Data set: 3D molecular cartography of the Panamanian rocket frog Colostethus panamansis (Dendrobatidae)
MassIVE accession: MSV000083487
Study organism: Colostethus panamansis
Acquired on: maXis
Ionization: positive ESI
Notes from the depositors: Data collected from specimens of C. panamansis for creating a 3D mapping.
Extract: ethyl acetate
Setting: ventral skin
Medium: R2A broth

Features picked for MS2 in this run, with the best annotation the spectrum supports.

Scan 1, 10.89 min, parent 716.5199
135.1157 64 C10H15+
149.0588 50 C9H9O2+
219.2094 91 C16H27+
223.0960 53 C12H15O4+
237.2234 96 C16H29O+
265.2480 51
313.1233 58
315.1319 208
401.2270 76 C17H38O8P+
563.5030 141 C36H67O4+
564.4937 54
575.5024 999 C37H67O4+
576.5055 471
577.5112 337
Best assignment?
[M+H]+ of PE 34:2, C39H74NO8P (rule-based lipid annotation). Only the total of carbons and double bonds is known.

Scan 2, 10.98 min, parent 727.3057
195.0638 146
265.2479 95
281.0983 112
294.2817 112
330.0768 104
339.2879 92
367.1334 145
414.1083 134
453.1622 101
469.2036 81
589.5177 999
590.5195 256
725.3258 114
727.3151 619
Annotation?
Not annotated.

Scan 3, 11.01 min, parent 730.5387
109.1039 71
151.1545 45
184.0742 121
233.2206 49
247.2340 38
251.2315 43
265.2516 125 C18H33O+
347.2160 45
367.1423 47
414.1221 43
564.5037 43
589.5192 999 C38H69O4+
590.5220 506 C34H73NO4P+
591.5204 158
What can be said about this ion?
Composition C40H77NO8P+; not identified further. Confidence 0.99.

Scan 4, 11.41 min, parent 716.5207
97.0992 49
121.0994 85 C9H13+
135.1171 163 C10H15+
149.1296 48
164.0067 60
219.2105 68 C16H27+
237.2250 104
265.2504 103 C18H33O+
563.5007 144
564.5024 78 C35H66NO4+
575.5052 999 C37H67O4+
576.5048 569
577.5211 372 C37H69O4+
578.5237 96
Identity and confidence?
phosphatidylethanolamine; PE 34:2; C39H74NO8P; [M+H]+. Sum composition; the individual chains are not resolved.

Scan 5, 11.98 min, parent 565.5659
281.2940 158 C18H37N2+
282.2798 999 C18H36NO+
283.2847 208
284.2957 88 C18H38NO+
299.3065 218 C18H39N2O+
300.3181 68
309.3276 220 C20H41N2+
310.3110 960 C20H40NO+
311.2976 127 C20H39O2+
311.3183 114
312.3214 128
327.3354 210 C20H43N2O+
430.1936 45
563.3799 47
What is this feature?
C36H73N2O2+; most likely C36H72N2O2 as [M+H]+. No structure assigned. Confidence 0.96.
Candidates for C36H72N2O2 [M+H]+, with the chance of each: N-[2-(hexadecanoylamino)ethyl]octadecanamide, CCCCCCCCCCCCCCCCCC(=O)NCCNC(=O)CCCCCCCCCCCCCCC 0.55; not listed 0.45

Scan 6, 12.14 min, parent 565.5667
281.2934 145 C18H37N2+
282.2780 999 C18H36NO+
283.2803 148
284.2874 44
299.3033 144 C18H39N2O+
300.3105 46
309.3250 225 C20H41N2+
310.3086 885 C20H40NO+
311.3110 216
312.3263 80 C20H42NO+
327.3400 270 C20H43N2O+
328.3389 71
563.3157 47
565.5749 82
Identity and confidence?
C36H73N2O2+; most likely C36H72N2O2 as [M+H]+. No structure assigned. Confidence 0.96.
Candidates for C36H72N2O2 [M+H]+, with the chance of each: N-[2-(hexadecanoylamino)ethyl]octadecanamide, CCCCCCCCCCCCCCCCCC(=O)NCCNC(=O)CCCCCCCCCCCCCCC 0.55; not listed 0.45

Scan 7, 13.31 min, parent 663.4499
303.1884 113
383.1405 332 C22H24O4P+
385.1538 83 C22H26O4P+
439.2034 470 C26H32O4P+
440.2140 221
495.2608 999 C30H40O4P+
496.2724 337
497.2623 117
551.3265 728 C34H48O4P+
552.3348 269
607.3963 604 C38H56O4P+ (loss of C4H8)
608.3901 260
661.4639 98
661.5327 107
What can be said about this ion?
Composition C42H64O4P+; not identified further. Likely class: Organic phosphoric acids and derivatives. Confidence 0.95.

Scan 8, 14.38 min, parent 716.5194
95.0856 70 C7H11+
97.0992 50
135.1134 85
149.1264 64
163.1457 62
215.0956 54
237.2223 91 C16H29O+
280.2647 61 C18H34NO+
551.4905 54
563.4957 57
575.5042 999 C37H67O4+
576.5038 441
577.5151 313
578.5323 90
What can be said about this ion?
Fragments are those of a phosphatidylethanolamine. Mass fits PE 34:2, C39H74NO8P, as [M+H]+. Sum composition; the individual chains are not resolved.

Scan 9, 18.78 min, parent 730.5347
95.0900 50
97.0988 56
184.0736 134
233.2245 41 C17H29+
242.1135 50 C8H21NO5P+
294.2742 98
325.2712 123 C20H37O3+
377.1969 45
396.1075 41
399.1819 41
513.1791 45
589.5169 999 C38H69O4+
590.5220 445
591.5311 97
Which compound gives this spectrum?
Composition C40H77NO8P+; not identified further. Likely class: Glycerophospholipids. Confidence 0.96.

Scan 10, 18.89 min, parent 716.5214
99.0465 47
109.1011 59 C8H13+
110.1096 59
135.1172 96 C10H15+
233.2225 64
237.2239 48 C16H29O+
265.2516 65 C18H33O+
280.2602 95 C18H34NO+
310.2107 46 C14H33NO4P+
339.2873 42 C21H39O3+
575.5026 999 C37H67O4+
576.5060 440
577.5137 424
578.5013 63
What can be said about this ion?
[M+H]+ of PE 34:2, C39H74NO8P (rule-based lipid annotation). Only the total of carbons and double bonds is known.

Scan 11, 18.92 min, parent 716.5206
123.1160 58 C9H15+
135.1142 42
149.1332 79 C11H17+
237.2229 41 C16H29O+
247.2355 47
251.2318 38
280.2656 80 C18H34NO+
370.2264 36
563.4962 51
564.5036 40
575.4996 999 C37H67O4+
576.5063 424 C33H71NO4P+
577.5147 304
578.5151 157 C36H68NO4+
Identity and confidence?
[M+H]+ of PE 34:2, C39H74NO8P (rule-based lipid annotation). Only the total of carbons and double bonds is known.

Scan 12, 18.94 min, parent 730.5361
95.0859 50 C7H11+
97.1005 97 C7H13+
111.0780 50
121.1036 80
135.1179 68 C10H15+
163.1483 47 C12H19+
265.2512 119 C18H33O+
294.2791 94 C19H36NO+
325.2801 48
339.2852 53
575.4958 75
589.5173 999 C38H69O4+
590.5193 599
591.5273 175
What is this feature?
Level 3: PE 35:2 | C40H76NO8P | [M+H]+.

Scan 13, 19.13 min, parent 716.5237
109.1009 41 C8H13+
121.0998 81 C9H13+
135.1153 50 C10H15+
237.2124 48
265.2538 65 C18H33O+
266.2578 41
280.2678 45
339.2855 48 C21H39O3+
550.4896 39
563.4960 39
575.5026 999 C37H67O4+
576.5093 324 C33H71NO4P+
577.5173 231
578.5232 51
Annotation?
phosphatidylethanolamine; PE 34:2; C39H74NO8P; [M+H]+.

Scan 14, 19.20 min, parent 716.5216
95.0866 51 C7H11+
149.1322 49 C11H17+
164.0105 51 C4H7NO4P+
237.2190 56 C16H29O+
251.2431 43
265.2503 51 C18H33O+
266.2480 41 C17H32NO+
280.2673 58
311.2607 49
339.2823 58
575.5031 999 C37H67O4+
576.5101 317 C33H71NO4P+
577.5148 289
578.5138 92
Identity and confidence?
Lipid: PE 34:2 (C39H74NO8P, [M+H]+). Sum composition; the individual chains are not resolved.

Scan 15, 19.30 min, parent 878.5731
95.0832 42
188.0933 72 C8H14NO4+
220.0343 40
286.0735 36
304.0777 99
326.0623 90
339.2822 44
575.5054 999 C37H67O4+
576.5120 304 C33H71NO4P+
577.5184 354 C37H69O4+
578.5182 195 C36H68NO4+
579.5176 41 C33H72O5P+
794.5259 56
878.5777 41 precursor
Best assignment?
C45H85NO13P+; most likely C45H84NO13P as [M+H]+. No structure assigned. Confidence 0.93.
Candidates for C45H84NO13P [M+H]+, with the chance of each: CCCCCC=CCC=CCCCCCCCC(=O)OC(COC(=O)CCCCCCCCCCCCCCC)COP(=O)(O)OCCNCC1(O)OCC(O)C(O)C1O 0.30; not listed 0.70

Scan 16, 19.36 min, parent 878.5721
131.0345 137 C5H7O4+
135.1202 46
188.0946 74
220.0359 154 C7H11NO5P+
237.2177 58
265.1086 127 C14H17O5+
265.2536 51 C18H33O+
304.0844 77
575.5030 999 C37H67O4+
576.5042 412
577.5166 538
578.5122 111
794.5399 68
878.5813 59 precursor
Best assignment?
C45H85NO13P+; most likely C45H84NO13P as [M+H]+. No structure assigned. Confidence 0.91.
Candidates for C45H84NO13P [M+H]+, with the chance of each: CCCCCC=CCC=CCCCCCCCC(=O)OC(COC(=O)CCCCCCCCCCCCCCC)COP(=O)(O)OCCNCC1(O)OCC(O)C(O)C1O 0.30; not listed 0.70

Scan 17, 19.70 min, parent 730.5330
121.1008 52 C9H13+
177.1603 55
184.0715 111 C5H15NO4P+
247.2407 49 C18H31+
265.2579 61
294.2854 97
308.2911 60
339.2871 46 C21H39O3+
480.3097 46 C23H47NO7P+
575.4807 50 C33H68O5P+
589.5190 999 C38H69O4+
590.5253 528 C34H73NO4P+
591.4982 67 C37H67O5+
591.5358 145 C38H71O4+
Annotation?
Composition C40H77NO8P+; not identified further. Confidence 0.99.

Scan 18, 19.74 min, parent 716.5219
95.0794 62
109.1026 79 C8H13+
237.2214 67 C16H29O+
265.2540 65 C18H33O+
379.1350 136
381.1363 97
397.1504 112
399.1438 99
563.5143 113 C33H72O4P+
571.4702 71
575.4969 999
576.5023 326
577.5188 280 C37H69O4+
578.5123 65
Identity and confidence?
[M+H]+ of PE 34:2, C39H74NO8P (rule-based lipid annotation).

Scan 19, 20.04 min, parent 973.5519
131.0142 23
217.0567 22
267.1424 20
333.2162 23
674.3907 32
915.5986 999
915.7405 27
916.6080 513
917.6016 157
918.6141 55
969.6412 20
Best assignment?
No annotation.

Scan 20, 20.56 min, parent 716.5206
97.1013 105 C7H13+
102.0549 65 C4H8NO2+
123.1169 103 C9H15+
135.1154 59 C10H15+
224.0969 53
265.2465 67
287.1081 61
339.2778 85
414.1924 51
424.2561 62
575.5031 999 C37H67O4+
576.5013 240 C36H66NO4+
577.5203 314 C37H69O4+
578.5222 56
Identity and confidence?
phosphatidylethanolamine; PE 34:2; C39H74NO8P; [M+H]+. Sum composition; the individual chains are not resolved.
